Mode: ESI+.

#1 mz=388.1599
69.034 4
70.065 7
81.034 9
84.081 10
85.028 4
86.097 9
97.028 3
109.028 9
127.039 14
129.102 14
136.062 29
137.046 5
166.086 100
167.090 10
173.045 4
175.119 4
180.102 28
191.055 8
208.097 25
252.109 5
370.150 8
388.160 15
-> The ion is C17H26NO9+. Observed at 22 s.
Fragment ions: 388.160 C17H26NO9+ (precursor); 370.150 C17H24NO8+ loss of H2O; 252.109 C9H18NO7+; 208.097 C11H14NO3+; 191.055 C7H11O6+; 180.102 C10H14NO2+; 166.086 C9H12NO2+; 127.039 C6H7O3+; 109.028 C6H5O2+; 86.097 C5H12N+; 85.028 C4H5O2+; 84.081 C5H10N+; 81.034 C5H5O+; 70.065 C4H8N+

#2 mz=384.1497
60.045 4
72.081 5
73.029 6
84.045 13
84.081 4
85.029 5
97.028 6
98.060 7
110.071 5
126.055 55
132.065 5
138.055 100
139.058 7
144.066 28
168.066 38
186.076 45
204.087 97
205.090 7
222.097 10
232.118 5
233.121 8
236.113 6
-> Gal.beta.1-4GlcNAc, CC(=O)NC1C(O)OC(CO)C(OC2OC(CO)C(O)C(O)C2O)C1O or a close isomer (C14H25NO11, [M+H]+). Observed at 20 s.
Fragment ions: 236.113 C9H18NO6+; 232.118 C10H18NO5+; 222.097 C8H16NO6+; 204.087 C8H14NO5+; 186.076 C8H12NO4+; 168.066 C8H10NO3+; 144.066 C6H10NO3+; 138.055 C7H8NO2+; 132.065 C5H10NO3+; 126.055 C6H8NO2+; 98.060 C5H8NO+; 97.028 C5H5O2+; 85.029 C4H5O2+; 84.045 C4H6NO+; 73.029 C3H5O2+; 72.081 C4H10N+
Possible structures for C14H25NO11 [M+H]+ (probability): Gal.beta.1-4GlcNAc, CC(=O)NC1C(O)OC(CO)C(OC2OC(CO)C(O)C(O)C2O)C1O: 0.27; Glycan Lacto-N-biose, CC(=O)NC1C(O)OC(CO)C(O)C1OC1OC(CO)C(O)C(O)C1O: 0.14; beta-Galp-(1->6)-GlcNAcp, CC(=O)NC1C(O)OC(COC2OC(CO)C(O)C(O)C2O)C(O)C1O: 0.07; beta-GalpNAc-(1->2)-Galp, CC(=O)NC1C(OC2C(O)OC(CO)C(O)C2O)OC(CO)C(O)C1O: 0.03; none of these: 0.49

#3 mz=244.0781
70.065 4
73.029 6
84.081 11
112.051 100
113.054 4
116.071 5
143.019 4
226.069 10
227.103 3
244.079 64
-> The ion is C8H15NNaO6+. Possibly formed in the source. Observed at 17 s.
Fragment ions: 244.079 C8H15NNaO6+ (precursor); 226.069 C8H13NNaO5+ loss of H2O; 116.071 C5H10NO2+; 84.081 C5H10N+; 73.029 C3H5O2+; 70.065 C4H8N+

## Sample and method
Organism: Mus musculus
Mass spectrometer: Q Exactive
Study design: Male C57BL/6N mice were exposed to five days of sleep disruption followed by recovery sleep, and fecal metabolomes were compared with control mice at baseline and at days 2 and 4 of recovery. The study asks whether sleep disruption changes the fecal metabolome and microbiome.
Method: C18 UHPLC, Q Exactive, positive mode
Material: feces
Strain: C57BL/6N
Data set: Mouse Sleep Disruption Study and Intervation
